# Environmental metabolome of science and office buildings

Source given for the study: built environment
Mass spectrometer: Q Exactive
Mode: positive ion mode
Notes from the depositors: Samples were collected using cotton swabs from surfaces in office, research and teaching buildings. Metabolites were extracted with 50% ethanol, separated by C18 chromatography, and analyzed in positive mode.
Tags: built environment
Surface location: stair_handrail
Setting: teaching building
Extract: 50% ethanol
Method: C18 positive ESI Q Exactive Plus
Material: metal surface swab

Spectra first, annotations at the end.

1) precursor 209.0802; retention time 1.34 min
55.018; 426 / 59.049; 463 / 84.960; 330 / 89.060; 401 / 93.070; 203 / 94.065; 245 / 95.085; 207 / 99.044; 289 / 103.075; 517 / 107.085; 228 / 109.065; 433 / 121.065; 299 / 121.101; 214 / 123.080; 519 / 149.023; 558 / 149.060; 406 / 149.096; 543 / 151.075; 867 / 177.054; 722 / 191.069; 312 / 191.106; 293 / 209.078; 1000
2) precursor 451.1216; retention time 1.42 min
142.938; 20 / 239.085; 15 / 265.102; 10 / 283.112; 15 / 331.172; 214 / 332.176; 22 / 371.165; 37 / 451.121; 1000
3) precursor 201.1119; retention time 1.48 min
71.049; 154 C4H7O+ / 81.070; 282 C6H9+ / 93.070; 130 C7H9+ / 95.049; 96 C6H7O+ / 95.085; 325 C7H11+ / 97.065; 196 C6H9O+ / 99.044; 1000 C5H7O2+ / 109.065; 139 C7H9O+ (C3H8O3 lost) / 109.101; 102 C8H13+ (C2H4O4 lost) / 119.085; 144 C9H11+ (CH6O4 lost) / 123.080; 296 C8H11O+ (C2H6O3 lost) / 125.060; 160 C7H9O2+ (C3H8O2 lost) / 127.075; 248 C7H11O2+ (C3H6O2 lost) / 137.060; 145 C8H9O2+ (C2H8O2 lost) / 137.096; 308 C9H13O+ (CH2O2 + H2O lost) / 140.107; 170 / 141.091; 232 C8H13O2+ (C2H4O2 lost) / 147.080; 103 C10H11O+ (3 H2O lost) / 155.106; 371 C9H15O2+ (CH2O2 lost) / 165.054; 141 / 165.091; 498 C10H13O2+ (2 H2O lost) / 183.101; 948 C10H15O3+ (H2O lost)
4) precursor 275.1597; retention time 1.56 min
61.040; 347 / 85.040; 207 C3H5N2O+ / 95.085; 449 C7H11+ / 97.065; 277 C6H9O+ / 97.101; 211 C7H13+ / 109.065; 244 C7H9O+ / 111.080; 303 C7H11O+ / 116.034; 819 C4H6NO3+ / 123.044; 248 C7H7O2+ / 123.080; 404 C8H11O+ / 130.050; 214 C5H8NO3+ / 140.107; 1000 C8H14NO+ / 151.075; 277 C9H11O2+ / 155.070; 189 C8H11O3+ / 156.138; 599 C9H18NO+ / 159.091; 271 C10H11N2+ / 162.039; 643 C5H8NO5+ / 169.086; 211 C9H13O3+ / 188.071; 201 / 197.117; 838 C11H17O3+ (CH6N2O2 lost) / 202.086; 378 / 257.152; 244
5) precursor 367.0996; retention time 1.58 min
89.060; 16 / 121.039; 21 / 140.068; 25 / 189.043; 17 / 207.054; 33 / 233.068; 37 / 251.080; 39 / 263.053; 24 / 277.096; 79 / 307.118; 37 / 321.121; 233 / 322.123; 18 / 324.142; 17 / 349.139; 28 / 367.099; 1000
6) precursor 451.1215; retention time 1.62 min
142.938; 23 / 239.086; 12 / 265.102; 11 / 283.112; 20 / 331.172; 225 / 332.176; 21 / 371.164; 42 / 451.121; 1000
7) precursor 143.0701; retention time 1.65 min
55.054; 119 C4H7+ (C3H4O3 lost) / 69.034; 89 C4H5O+ (C3H6O2 lost) / 69.070; 1000 C5H9+ (C2H2O3 lost) / 71.049; 330 C4H7O+ (C3H4O2 lost) / 72.081; 80 / 73.065; 172 C4H9O+ (C3H2O2 lost) / 79.054; 273 C6H7+ (CH2O2 + H2O lost) / 81.070; 66 C6H9+ (CH2O3 lost) / 83.049; 90 C5H7O+ (C2H4O2 lost) / 83.085; 71 / 85.065; 152 C5H9O+ (C2H2O2 lost) / 97.008; 93 / 97.028; 99 C5H5O2+ (C2H6O lost) / 97.065; 440 C6H9O+ (CH2O2 lost) / 97.101; 121 / 98.060; 161 / 107.085; 199 / 120.023; 783 / 125.023; 439 / 125.060; 132 C7H9O2+ (H2O lost) / 125.096; 152 / 143.070; 396 precursor
8) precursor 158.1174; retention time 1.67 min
55.054; 133 C4H7+ / 56.050; 172 C3H6N+ / 69.070; 115 C5H9+ (C3H7NO2 lost) / 71.049; 107 C4H7O+ (C4H9NO lost) / 79.018; 121 C5H3O+ (C3H13NO lost) / 81.070; 186 C6H9+ (C2H7NO2 lost) / 93.070; 76 C7H9+ (CH7NO2 lost) / 95.085; 1000 C7H11+ (CH5NO2 lost) / 97.007; 118 / 97.065; 556 C6H9O+ (C2H7NO lost) / 97.101; 388 C7H13+ (CH3NO2 lost) / 106.992; 119 / 111.080; 138 C7H11O+ (CH5NO lost) / 112.112; 118 C7H14N+ (CH2O2 lost) / 113.060; 118 C6H9O2+ (C2H7N lost) / 122.096; 98 C8H12N+ (2 H2O lost) / 123.080; 224 C8H11O+ (H2O + NH3 lost) / 125.002; 430 / 139.075; 104 / 140.107; 835 C8H14NO+ (H2O lost) / 141.091; 289 C8H13O2+ (NH3 lost) / 158.117; 368 precursor
9) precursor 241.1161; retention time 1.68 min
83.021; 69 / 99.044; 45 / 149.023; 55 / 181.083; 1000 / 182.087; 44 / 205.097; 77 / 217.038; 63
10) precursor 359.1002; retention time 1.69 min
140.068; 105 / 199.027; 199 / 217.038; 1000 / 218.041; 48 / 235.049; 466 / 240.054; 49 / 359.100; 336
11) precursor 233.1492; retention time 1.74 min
55.054; 43 C4H7+ / 60.045; 122 C2H6NO+ / 61.040; 244 / 67.054; 34 C5H7+ / 70.029; 31 C3H4NO+ / 72.044; 509 C3H6NO+ / 74.060; 48 C3H8NO+ / 83.085; 88 C6H11+ / 85.040; 415 C3H5N2O+ / 95.085; 91 C7H11+ / 98.024; 85 C4H4NO2+ / 103.050; 49 C3H7N2O2+ / 109.101; 37 C8H13+ / 115.050; 139 C4H7N2O2+ / 137.096; 31 C9H13O+ (CH8N2O3 lost) / 154.122; 311 C9H16NO+ (CH5NO3 lost) / 155.106; 74 C9H15O2+ (CH6N2O2 lost) / 172.133; 201 C9H18NO2+ (CH3NO2 lost) / 186.149; 52 / 197.130; 41 / 215.978; 36 / 233.149; 1000 precursor
12) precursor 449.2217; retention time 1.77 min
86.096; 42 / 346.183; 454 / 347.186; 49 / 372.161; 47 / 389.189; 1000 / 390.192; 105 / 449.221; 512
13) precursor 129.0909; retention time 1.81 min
55.018; 46 C3H3O+ (C4H10O lost) / 55.055; 531 C4H7+ (C3H6O2 lost) / 58.065; 99 / 69.070; 385 C5H9+ (C2H4O2 lost) / 83.049; 70 C5H7O+ (C2H6O lost) / 83.085; 1000 C6H11+ (CH2O2 lost) / 84.044; 687 / 84.081; 63 / 84.089; 56 / 86.060; 47 / 97.008; 266 / 101.060; 48 C5H9O2+ (C2H4 lost) / 111.044; 40 / 111.080; 138 C7H11O+ (H2O lost) / 120.024; 84 / 129.091; 58 precursor
14) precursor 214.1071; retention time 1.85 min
81.070; 130 C6H9+ / 83.085; 301 C6H11+ / 93.070; 127 C7H9+ / 95.085; 205 C7H11+ / 107.085; 200 C8H11+ / 111.080; 330 C7H11O+ / 125.096; 155 C8H13O+ (C2H3NO3 lost) / 135.080; 194 C9H11O+ (CH5NO3 lost) / 139.075; 126 C8H11O2+ (C2H5NO2 lost) / 140.046; 127 C7H8O3+• / 149.940; 251 / 152.107; 129 C9H14NO+ (CH2O3 lost) / 153.091; 184 C9H13O2+ (CH3NO2 lost) / 155.070; 270 C8H11O3+ (C2H5NO lost) / 157.086; 195 C8H13O3+ (C2H3NO lost) / 163.039; 171 / 168.102; 441 C9H14NO2+ (CH2O2 lost) / 170.117; 141 C9H16NO2+ (CO2 lost) / 175.096; 1000 C8H15O4+ (C2HN lost) / 181.097; 195 / 186.112; 214 C9H16NO3+ (CO lost) / 195.113; 249
15) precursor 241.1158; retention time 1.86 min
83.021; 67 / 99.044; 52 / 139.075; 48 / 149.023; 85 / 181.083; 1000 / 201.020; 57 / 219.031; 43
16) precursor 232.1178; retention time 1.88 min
61.040; 139 / 72.044; 240 / 72.081; 222 / 76.039; 115 C2H6NO2+ / 83.085; 404 C6H11+ / 85.040; 138 / 87.044; 94 / 111.080; 269 C7H11O+ / 118.050; 219 / 118.086; 76 / 139.075; 88 C8H11O2+ (C2H7NO3 lost) / 140.107; 88 C8H14NO+ (C2H4O4 lost) / 154.122; 98 / 157.086; 213 C8H13O3+ (C2H5NO2 lost) / 168.102; 738 C9H14NO2+ (CH2O2 + H2O lost) / 172.133; 76 / 175.096; 1000 C8H15O4+ (C2H3NO lost) / 186.112; 694 C9H16NO3+ (CH2O2 lost) / 186.148; 91 / 196.097; 73 C10H14NO3+ (2 H2O lost) / 209.076; 295 / 214.107; 584 C10H16NO4+ (H2O lost)
17) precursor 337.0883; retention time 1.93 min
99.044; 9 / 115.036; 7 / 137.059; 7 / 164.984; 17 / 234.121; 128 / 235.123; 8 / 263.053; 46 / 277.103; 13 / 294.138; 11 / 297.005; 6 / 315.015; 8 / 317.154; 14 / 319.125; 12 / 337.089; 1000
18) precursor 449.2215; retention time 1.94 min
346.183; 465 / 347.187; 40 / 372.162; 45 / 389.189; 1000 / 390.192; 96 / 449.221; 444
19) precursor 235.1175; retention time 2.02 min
57.034; 47 C3H5O+ / 69.070; 326 C5H9+ / 73.065; 49 C4H9O+ / 79.054; 50 C6H7+ / 81.070; 53 C6H9+ / 97.065; 190 C6H9O+ / 115.075; 117 C6H11O2+ / 125.060; 112 C7H9O2+ / 143.070; 1000 C7H11O3+ (C3H8O3 lost) / 161.081; 389 C7H13O4+ (C3H6O2 lost) / 199.096; 84 C10H15O4+ (2 H2O lost) / 212.964; 53 / 217.107; 543 C10H17O5+ (H2O lost)
20) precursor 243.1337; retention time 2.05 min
70.065; 118 C4H8N+ / 81.070; 75 C6H9+ / 84.044; 602 C4H6NO+ / 85.065; 96 C5H9O+ / 86.096; 762 C5H12N+ / 95.049; 95 C6H7O+ / 97.065; 73 C6H9O+ / 102.091; 86 C5H12NO+ / 107.085; 140 C8H11+ / 109.065; 199 C7H9O+ / 123.080; 100 C8H11O+ / 125.096; 124 C8H13O+ / 129.066; 305 C5H9N2O2+ / 132.102; 477 C6H14NO2+ / 143.106; 178 C8H15O2+ / 149.096; 94 C10H13O+ (CH6N2O3 lost) / 167.106; 84 C10H15O2+ (CH4N2O2 lost) / 197.128; 1000 C10H17N2O2+ (CH2O2 lost) / 198.112; 114 C10H16NO3+ (CH3NO lost) / 207.101; 83 / 207.138; 119 / 243.135; 121 precursor

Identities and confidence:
1 (209.0802): No confident match or formula.
2 (451.1216): No annotation.
3 (201.1119): Ion formula C10H17O4+; adduct and structure open.
4 (275.1597): Ion formula probably C12H23N2O5+.
5 (367.0996): Unknown.
6 (451.1215): Not annotated.
7 (143.0701): Ion formula C7H11O3+; adduct and structure open.
8 (158.1174): Ion formula C8H16NO2+; adduct and structure open.
9 (241.1161): Not annotated.
10 (359.1002): No annotation.
11 (233.1492): Ion formula C10H21N2O4+; adduct and structure open.
12 (449.2217): No confident match or formula.
13 (129.0909): Likely formula C7H12O2 ([M+H]+, ion C7H13O2+).
14 (214.1071): Ion formula C10H16NO4+; adduct and structure open.
Candidates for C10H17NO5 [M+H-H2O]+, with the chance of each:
Suberyl glycine, O=C(O)CCCCCCC(=O)NCC(=O)O 0.30
something else 0.70
15 (241.1158): Not annotated.
16 (232.1178): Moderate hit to Suberyl glycine, O=C(O)CCCCCCC(=O)NCC(=O)O; C10H17NO5 as [M+H]+. The formula is firmer than the structure. Belongs to Carboxylic acids and derivatives.
17 (337.0883): Unassigned.
18 (449.2215): Not annotated.
19 (235.1175): Likely formula C10H18O6 ([M+H]+, ion C10H19O6+). Class: Hydroxy acids and derivatives.
Candidates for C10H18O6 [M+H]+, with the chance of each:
7-(2,3-dihydroxypropoxy)-7-oxoheptanoic acid, O=C(O)CCCCCC(=O)OCC(O)CO (in silico) 0.12
O=C(O)CCCCCC(=O)OC(CO)CO (in silico) 0.05
CC(CC(C)C(=O)OC(CO)CO)C(=O)O 0.03
something else 0.80
20 (243.1337): Likely formula C11H18N2O4 ([M+H]+, ion C11H19N2O4+). Class: Carboxylic acids and derivatives.
Candidates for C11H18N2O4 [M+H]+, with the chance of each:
Pyroglutamylleucine, CC(C)CC(NC(=O)C1CCC(=O)N1)C(=O)O 0.13
CC(C)CC1NC(=O)C(CCC(=O)O)NC1=O 0.03
something else 0.84
